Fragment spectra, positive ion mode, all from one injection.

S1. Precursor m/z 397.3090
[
MZ=149.131|INT=5
MZ=175.147|INT=9
MZ=187.147|INT=5 C14H19+
MZ=203.141|INT=4 C14H19O+
MZ=205.160|INT=7 C14H21O+
MZ=221.153|INT=7 C14H21O2+
MZ=223.170|INT=5 C14H23O2+
MZ=379.301|INT=17 C27H39O+
MZ=380.301|INT=4
MZ=397.309|INT=100 C27H41O2+ precursor
]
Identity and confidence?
Composition C27H41O2+; not identified further. RT = 531 s

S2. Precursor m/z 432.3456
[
MZ=189.163|INT=16 C14H21+
MZ=207.174|INT=11 C14H23O+
MZ=209.154|INT=11 C13H21O2+
MZ=275.202|INT=34 C18H27O2+
MZ=379.299|INT=13 C27H39O+
MZ=397.310|INT=46 C27H41O2+
MZ=414.308|INT=12
MZ=415.320|INT=100 C27H43O3+
MZ=416.323|INT=22
MZ=432.345|INT=18 C27H46NO3+ precursor
]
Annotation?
Composition C27H46NO3+; not identified further. RT = 482 s

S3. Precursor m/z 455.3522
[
MZ=147.117|INT=2
MZ=161.132|INT=3
MZ=189.164|INT=3 C14H21+
MZ=235.169|INT=22 C15H23O2+
MZ=287.200|INT=9 C19H27O2+
MZ=379.297|INT=4 C27H39O+
MZ=397.309|INT=9 C27H41O2+
MZ=421.346|INT=3
MZ=437.339|INT=6 C30H45O2+
MZ=455.352|INT=100 C30H47O3+ precursor
]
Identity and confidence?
Composition C30H47O3+; not identified further. RT = 525 s

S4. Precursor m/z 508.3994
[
MZ=135.116|INT=8
MZ=175.149|INT=9
MZ=189.164|INT=13 C14H21+
MZ=314.182|INT=10
MZ=439.355|INT=14
MZ=455.351|INT=9 C30H47O3+
MZ=457.365|INT=11
MZ=473.362|INT=100 C30H49O4+
MZ=474.365|INT=21
MZ=491.371|INT=15 C30H51O5+
]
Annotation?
Ion C30H54NO5+, likely [M+NH4]+ of C30H50O5; structure open. RT = 525 s

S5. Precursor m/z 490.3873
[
MZ=109.101|INT=26 C8H13+
MZ=397.309|INT=19 C27H41O2+
MZ=421.348|INT=14
MZ=437.339|INT=34 C30H45O2+
MZ=439.357|INT=63
MZ=455.351|INT=100 C30H47O3+
MZ=456.354|INT=22
MZ=472.376|INT=64 C30H50NO3+
MZ=473.364|INT=68 C30H49O4+
MZ=490.389|INT=40 C30H52NO4+ precursor
]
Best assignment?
Composition C30H52NO4+; not identified further. RT = 480 s

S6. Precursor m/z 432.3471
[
MZ=119.085|INT=9 C9H11+
MZ=189.164|INT=7 C14H21+
MZ=207.172|INT=12 C14H23O+
MZ=275.202|INT=26 C18H27O2+
MZ=379.301|INT=22 C27H39O+
MZ=397.309|INT=32 C27H41O2+
MZ=398.313|INT=7
MZ=415.321|INT=100 C27H43O3+
MZ=416.325|INT=22
MZ=432.342|INT=26 C27H46NO3+ precursor
]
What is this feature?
Ion C27H46NO3+, likely [M+NH4]+ of C27H42O3; structure open. RT = 512 s

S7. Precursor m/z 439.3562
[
MZ=109.101|INT=12 C8H13+
MZ=121.100|INT=8
MZ=149.135|INT=5
MZ=161.133|INT=7
MZ=189.164|INT=7 C14H21+
MZ=207.174|INT=9 C14H23O+
MZ=403.336|INT=5 C30H43+
MZ=421.345|INT=29 C30H45O+
MZ=422.351|INT=8
MZ=439.356|INT=100 C30H47O2+ precursor
]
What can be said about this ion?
Composition C30H47O2+; not identified further. RT = 537 s

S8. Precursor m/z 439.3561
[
MZ=109.101|INT=6 C8H13+
MZ=121.100|INT=4
MZ=159.118|INT=4
MZ=161.133|INT=4
MZ=203.176|INT=4
MZ=207.173|INT=5 C14H23O+
MZ=235.169|INT=4 C15H23O2+
MZ=421.345|INT=29 C30H45O+
MZ=422.350|INT=8
MZ=439.356|INT=100 C30H47O2+ precursor
]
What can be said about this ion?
Composition C30H47O2+; not identified further. RT = 541 s

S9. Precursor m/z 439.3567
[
MZ=135.078|INT=4 C9H11O+
MZ=135.117|INT=3
MZ=189.164|INT=5 C14H21+
MZ=207.174|INT=24 C14H23O+
MZ=217.158|INT=7 C15H21O+
MZ=355.297|INT=5 C25H39O+
MZ=357.278|INT=8 C24H37O2+
MZ=421.344|INT=11 C30H45O+
MZ=422.351|INT=3
MZ=439.357|INT=100 C30H47O2+ precursor
]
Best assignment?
Composition C30H47O2+; not identified further. RT = 508 s

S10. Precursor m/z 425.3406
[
MZ=109.101|INT=10 C8H13+
MZ=147.118|INT=5
MZ=149.131|INT=4
MZ=163.149|INT=5
MZ=171.116|INT=6 C13H15+
MZ=187.150|INT=7
MZ=191.180|INT=5 C14H23+
MZ=391.334|INT=4
MZ=407.330|INT=19 C29H43O+
MZ=425.339|INT=100 C29H45O2+ precursor
]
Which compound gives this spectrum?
Composition C29H45O2+; not identified further. RT = 531 s

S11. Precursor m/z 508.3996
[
MZ=109.100|INT=17 C8H13+
MZ=121.100|INT=17
MZ=147.116|INT=18
MZ=161.131|INT=19
MZ=173.132|INT=17 C13H17+
MZ=187.148|INT=16 C14H19+
MZ=189.163|INT=18 C14H21+
MZ=229.193|INT=25 C17H25+
MZ=439.354|INT=16
MZ=473.360|INT=100 C30H49O4+
]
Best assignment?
Ion C30H54NO5+, likely [M+NH4]+ of C30H50O5; structure open. RT = 542 s

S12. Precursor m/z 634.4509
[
MZ=89.060|INT=29 C4H9O2+
MZ=133.086|INT=63
MZ=165.090|INT=15 C10H13O2+
MZ=177.112|INT=37 C8H17O4+
MZ=221.138|INT=13 C10H21O5+
MZ=247.207|INT=19 C17H27O+
MZ=291.232|INT=31 C19H31O2+
MZ=335.261|INT=15
MZ=617.424|INT=47 C33H61O10+
MZ=634.452|INT=100 C33H64NO10+ precursor
]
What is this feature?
Composition C33H64NO10+; not identified further. Likely class: Phenol ethers. RT = 480 s

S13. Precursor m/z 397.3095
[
MZ=135.118|INT=12
MZ=147.115|INT=9
MZ=165.127|INT=7 C11H17O+
MZ=175.147|INT=6
MZ=225.164|INT=10 C17H21+
MZ=227.179|INT=7 C17H23+
MZ=245.189|INT=7 C17H25O+
MZ=379.299|INT=48 C27H39O+
MZ=380.296|INT=6
MZ=397.308|INT=100 C27H41O2+ precursor
]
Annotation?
Tentative composition C27H41O2+. RT = 548 s

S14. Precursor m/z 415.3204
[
MZ=147.116|INT=3
MZ=161.133|INT=3
MZ=173.133|INT=5 C13H17+
MZ=175.149|INT=6
MZ=187.148|INT=3 C14H19+
MZ=235.171|INT=6 C15H23O2+
MZ=379.299|INT=7 C27H39O+
MZ=397.311|INT=35 C27H41O2+
MZ=398.312|INT=8
MZ=415.321|INT=100 C27H43O3+ precursor
]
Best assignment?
Ion C27H43O3+, likely [M+H]+ of C27H42O3; structure open. RT = 528 s

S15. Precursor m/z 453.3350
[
MZ=109.100|INT=8 C8H13+
MZ=123.116|INT=5
MZ=149.131|INT=5
MZ=159.118|INT=7
MZ=187.145|INT=4
MZ=215.143|INT=5 C15H19O+
MZ=417.308|INT=7
MZ=435.325|INT=18 C30H43O2+
MZ=436.332|INT=5
MZ=453.334|INT=100 C30H45O3+ precursor
]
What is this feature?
Composition C30H45O3+; not identified further. RT = 488 s

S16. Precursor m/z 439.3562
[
MZ=109.101|INT=3 C8H13+
MZ=189.166|INT=5
MZ=207.174|INT=19 C14H23O+
MZ=217.160|INT=4 C15H21O+
MZ=261.185|INT=3 C17H25O2+
MZ=287.203|INT=3 C19H27O2+
MZ=355.300|INT=7 C25H39O+
MZ=357.278|INT=7 C24H37O2+
MZ=421.344|INT=9 C30H45O+
MZ=439.357|INT=100 C30H47O2+ precursor
]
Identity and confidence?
Composition C30H47O2+; not identified further. RT = 478 s

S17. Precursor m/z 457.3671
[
MZ=135.116|INT=9
MZ=161.133|INT=7
MZ=189.164|INT=12 C14H21+
MZ=207.174|INT=15 C14H23O+
MZ=315.181|INT=12
MZ=423.360|INT=10
MZ=439.357|INT=31 C30H47O2+
MZ=440.358|INT=8
MZ=441.322|INT=16
MZ=457.367|INT=100 C30H49O3+ precursor
]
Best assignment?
Composition C30H49O3+; not identified further. RT = 483 s

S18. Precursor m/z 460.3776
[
MZ=231.211|INT=17 C17H27+
MZ=245.190|INT=12 C17H25O+
MZ=261.184|INT=9 C17H25O2+
MZ=311.238|INT=12
MZ=407.330|INT=41 C29H43O+
MZ=425.341|INT=85 C29H45O2+
MZ=426.344|INT=24
MZ=443.352|INT=100 C29H47O3+
MZ=444.354|INT=22
MZ=460.377|INT=15 C29H50NO3+ precursor
]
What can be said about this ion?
Composition C29H50NO3+; not identified further. RT = 533 s

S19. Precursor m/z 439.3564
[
MZ=109.101|INT=6 C8H13+
MZ=121.102|INT=4
MZ=193.158|INT=4 C13H21O+
MZ=207.173|INT=5 C14H23O+
MZ=235.170|INT=4 C15H23O2+
MZ=287.201|INT=5 C19H27O2+
MZ=403.334|INT=6 C30H43+
MZ=421.346|INT=28 C30H45O+
MZ=422.348|INT=6
MZ=439.357|INT=100 C30H47O2+ precursor
]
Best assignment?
Composition C30H47O2+; not identified further. RT = 493 s

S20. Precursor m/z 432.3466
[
MZ=189.164|INT=19 C14H21+
MZ=207.174|INT=14 C14H23O+
MZ=209.154|INT=12 C13H21O2+
MZ=275.200|INT=48 C18H27O2+
MZ=276.201|INT=5
MZ=379.298|INT=15 C27H39O+
MZ=397.309|INT=24 C27H41O2+
MZ=415.320|INT=100 C27H43O3+
MZ=416.323|INT=21
MZ=432.347|INT=29 C27H46NO3+ precursor
]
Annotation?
Ion C27H46NO3+, likely [M+NH4]+ of C27H42O3; structure open. RT = 497 s

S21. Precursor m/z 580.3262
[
MZ=215.106|INT=100 C14H15O2+
MZ=227.104|INT=11 C15H15O2+
MZ=233.117|INT=19 C14H17O3+
MZ=239.183|INT=11
MZ=249.165|INT=11 C19H21+
MZ=267.172|INT=41 C19H23O+
MZ=277.161|INT=14
MZ=285.183|INT=16 C19H25O2+
MZ=295.167|INT=48 C20H23O2+
MZ=313.178|INT=56 C20H25O3+
]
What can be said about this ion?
Ion C34H46NO7+, likely [M+NH4]+ of C34H42O7; structure open. RT = 547 s

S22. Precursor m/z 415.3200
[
MZ=147.118|INT=7
MZ=161.131|INT=7
MZ=175.147|INT=6
MZ=201.162|INT=6 C15H21+
MZ=207.173|INT=6 C14H23O+
MZ=215.179|INT=7 C16H23+
MZ=379.297|INT=12 C27H39O+
MZ=397.312|INT=30 C27H41O2+
MZ=398.311|INT=8
MZ=415.320|INT=100 C27H43O3+ precursor
]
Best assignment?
Composition C27H43O3+; not identified further. RT = 513 s

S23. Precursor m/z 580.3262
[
MZ=187.111|INT=29 C13H15O+
MZ=211.110|INT=10 C15H15O+
MZ=215.106|INT=100 C14H15O2+
MZ=227.104|INT=12 C15H15O2+
MZ=233.117|INT=29 C14H17O3+
MZ=267.174|INT=45 C19H23O+
MZ=277.159|INT=15 C20H21O+
MZ=285.187|INT=13 C19H25O2+
MZ=295.169|INT=55 C20H23O2+
MZ=313.180|INT=52 C20H25O3+
]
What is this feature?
Ion C34H46NO7+, likely [M+NH4]+ of C34H42O7; structure open. RT = 524 s

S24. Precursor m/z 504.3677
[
MZ=109.100|INT=20 C8H13+
MZ=133.102|INT=18
MZ=313.178|INT=36
MZ=347.221|INT=61 C21H31O4+
MZ=435.323|INT=19
MZ=453.337|INT=33
MZ=469.329|INT=79 C30H45O4+
MZ=487.341|INT=100 C30H47O5+
MZ=488.346|INT=19
MZ=504.370|INT=29 C30H50NO5+ precursor
]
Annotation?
Ion C30H50NO5+, likely [M+NH4]+ of C30H46O5; structure open. RT = 508 s

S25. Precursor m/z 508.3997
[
MZ=135.116|INT=8
MZ=189.164|INT=10 C14H21+
MZ=229.195|INT=8 C17H25+
MZ=439.357|INT=14
MZ=455.351|INT=8 C30H47O3+
MZ=457.367|INT=9
MZ=473.362|INT=100 C30H49O4+
MZ=474.367|INT=19
MZ=491.374|INT=15 C30H51O5+
MZ=508.404|INT=9 C30H54NO5+ precursor
]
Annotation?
Ion C30H54NO5+, likely [M+NH4]+ of C30H50O5; structure open. RT = 527 s

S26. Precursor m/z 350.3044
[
MZ=99.080|INT=11 C6H11O+
MZ=135.115|INT=13
MZ=149.133|INT=13
MZ=226.178|INT=36 C13H24NO2+
MZ=235.206|INT=21 C16H27O+
MZ=315.268|INT=29 C22H35O+
MZ=332.296|INT=13 C22H38NO+
MZ=333.279|INT=100 C22H37O2+
MZ=334.281|INT=15
MZ=350.303|INT=35 C22H40NO2+ precursor
]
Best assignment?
Composition C22H40NO2+; not identified further. RT = 509 s

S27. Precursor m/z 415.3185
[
MZ=147.115|INT=5
MZ=161.130|INT=5
MZ=189.166|INT=6
MZ=271.152|INT=6
MZ=379.298|INT=9 C27H39O+
MZ=381.289|INT=4
MZ=397.308|INT=31 C27H41O2+
MZ=398.310|INT=5
MZ=399.285|INT=5 C26H39O3+
MZ=415.320|INT=100 C27H43O3+ precursor
]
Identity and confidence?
Composition C27H43O3+; not identified further. RT = 493 s

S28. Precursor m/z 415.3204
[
MZ=173.132|INT=2 C13H17+
MZ=175.148|INT=5
MZ=193.159|INT=3 C13H21O+
MZ=229.195|INT=3 C17H25+
MZ=247.206|INT=5
MZ=255.210|INT=2 C19H27+
MZ=379.298|INT=7 C27H39O+
MZ=397.310|INT=40 C27H41O2+
MZ=398.314|INT=9
MZ=415.320|INT=100 C27H43O3+ precursor
]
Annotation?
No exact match. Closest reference: 9-acetyl-17-hydroxy-10,14-dimethyl-20-oxahexacyclo[11.9.0.0<2,10>.0<4,9>.0<14, 19>.0<19,21>]docosane, CC(=O)C12CCCCC1CC1C3CC4OC45CC(O)CCC5(C)C3CCC12C ([M+H]+ 387.2894), shifted by +28.0313 (+C2H4). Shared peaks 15, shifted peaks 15. Formula C27H42O3, [M+H]+. Treat the relationship as a lead only. RT = 532 s

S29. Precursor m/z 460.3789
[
MZ=231.211|INT=23 C17H27+
MZ=245.191|INT=17 C17H25O+
MZ=261.185|INT=13 C17H25O2+
MZ=311.237|INT=15
MZ=407.331|INT=47 C29H43O+
MZ=425.342|INT=98 C29H45O2+
MZ=426.345|INT=23
MZ=443.352|INT=100 C29H47O3+
MZ=444.355|INT=25
MZ=460.378|INT=16 C29H50NO3+ precursor
]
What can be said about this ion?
Composition C29H50NO3+; not identified further. RT = 537 s

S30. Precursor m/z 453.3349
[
MZ=109.101|INT=12 C8H13+
MZ=119.085|INT=7 C9H11+
MZ=159.116|INT=9
MZ=189.161|INT=7 C14H21+
MZ=201.166|INT=8 C15H21+
MZ=367.259|INT=8 C25H35O2+
MZ=419.333|INT=9
MZ=435.323|INT=21 C30H43O2+
MZ=436.330|INT=7
MZ=453.336|INT=100 C30H45O3+ precursor
]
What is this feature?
Composition C30H45O3+; not identified further. RT = 473 s.
Possible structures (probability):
  6% CC(=CC=CC(C)C1CCC2(C)C3CCC4C(C)(C)C(=O)CCC45CC35CCC12C)C(=O)O as [M+H]+
  4% C=C(CO)C(CCC(C)C1CCC2(C)C3=CCC4C(C)(C)C(=O)CCC4(C)C3=CCC12C)OO as [M+H-H2O]+
  90% something else

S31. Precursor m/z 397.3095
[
MZ=149.132|INT=8
MZ=175.148|INT=13
MZ=187.145|INT=6
MZ=203.144|INT=5 C14H19O+
MZ=205.157|INT=8 C14H21O+
MZ=221.152|INT=5 C14H21O2+
MZ=223.169|INT=7 C14H23O2+
MZ=379.299|INT=20 C27H39O+
MZ=380.304|INT=5
MZ=397.309|INT=100 C27H41O2+ precursor
]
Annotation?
Composition C27H41O2+; not identified further. RT = 533 s

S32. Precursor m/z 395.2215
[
MZ=83.049|INT=100 C5H7O+
MZ=195.123|INT=9
MZ=229.084|INT=26 C14H13O3+
MZ=295.166|INT=16 C20H23O2+
MZ=311.127|INT=10 C19H19O4+
MZ=313.175|INT=18
MZ=377.211|INT=12 C25H29O3+
MZ=377.278|INT=5
MZ=377.319|INT=8
MZ=395.220|INT=21 C25H31O4+ precursor
]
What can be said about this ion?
Composition C25H31O4+; not identified further. RT = 521 s

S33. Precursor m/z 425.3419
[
MZ=95.086|INT=12 C7H11+
MZ=109.101|INT=17 C8H13+
MZ=121.102|INT=13
MZ=123.115|INT=13
MZ=133.104|INT=14
MZ=171.118|INT=14 C13H15+
MZ=264.168|INT=12
MZ=389.315|INT=14 C29H41+
MZ=407.327|INT=43 C29H43O+
MZ=425.341|INT=100 C29H45O2+ precursor
]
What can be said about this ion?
Composition C29H45O2+; not identified further. RT = 502 s

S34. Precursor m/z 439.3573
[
MZ=109.100|INT=8 C8H13+
MZ=217.195|INT=3 C16H25+
MZ=221.152|INT=3 C14H21O2+
MZ=261.183|INT=2 C17H25O2+
MZ=287.198|INT=4 C19H27O2+
MZ=329.245|INT=2 C22H33O2+
MZ=403.333|INT=2 C30H43+
MZ=421.344|INT=13 C30H45O+
MZ=422.349|INT=3
MZ=439.356|INT=100 C30H47O2+ precursor
]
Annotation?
Composition C30H47O2+; not identified further. Likely class: Prenol lipids. RT = 521 s

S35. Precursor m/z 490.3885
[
MZ=235.169|INT=5 C15H23O2+
MZ=287.198|INT=9 C19H27O2+
MZ=379.298|INT=4 C27H39O+
MZ=397.308|INT=11 C27H41O2+
MZ=437.340|INT=5 C30H45O2+
MZ=439.353|INT=13
MZ=455.352|INT=13 C30H47O3+
MZ=473.361|INT=100 C30H49O4+
MZ=474.364|INT=22
MZ=490.388|INT=9 C30H52NO4+ precursor
]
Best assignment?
Composition C30H52NO4+; not identified further. RT = 546 s

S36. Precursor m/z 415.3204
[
MZ=119.085|INT=7 C9H11+
MZ=161.133|INT=4
MZ=173.130|INT=5 C13H17+
MZ=175.147|INT=5
MZ=189.165|INT=8 C14H21+
MZ=217.157|INT=4 C15H21O+
MZ=379.299|INT=13 C27H39O+
MZ=397.309|INT=27 C27H41O2+
MZ=398.307|INT=6
MZ=415.321|INT=100 C27H43O3+ precursor
]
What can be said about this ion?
Composition C27H43O3+; not identified further. RT = 498 s

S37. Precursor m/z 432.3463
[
MZ=189.162|INT=11 C14H21+
MZ=209.151|INT=11 C13H21O2+
MZ=275.201|INT=20 C18H27O2+
MZ=379.299|INT=17 C27H39O+
MZ=397.310|INT=64 C27H41O2+
MZ=398.317|INT=13
MZ=414.307|INT=8
MZ=415.321|INT=100 C27H43O3+
MZ=416.325|INT=22
MZ=432.347|INT=16 C27H46NO3+ precursor
]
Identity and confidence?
Composition C27H46NO3+; not identified further. RT = 479 s

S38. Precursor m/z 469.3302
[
MZ=83.049|INT=11 C5H7O+
MZ=109.102|INT=8 C8H13+
MZ=121.103|INT=10
MZ=249.161|INT=9 C19H21+
MZ=267.174|INT=33 C19H23O+
MZ=280.155|INT=8
MZ=295.171|INT=27 C20H23O2+
MZ=313.177|INT=14 C20H25O3+
MZ=451.320|INT=32 C30H43O3+
MZ=469.332|INT=100 C30H45O4+ precursor
]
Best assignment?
Composition C30H45O4+; not identified further. RT = 474 s

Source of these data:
Source given for the study: eudicotyledons
Acquired on: Maxis II q-TOF
Study design: Untargeted LC-MS/MS profiling of various Euphorbia species and plant parts (stems, trunks, pools) with QC and solvent blank runs. The design compares species, with no intervention.
Preparation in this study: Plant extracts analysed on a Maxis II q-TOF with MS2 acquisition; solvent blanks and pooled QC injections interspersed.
Project: Various plant parts
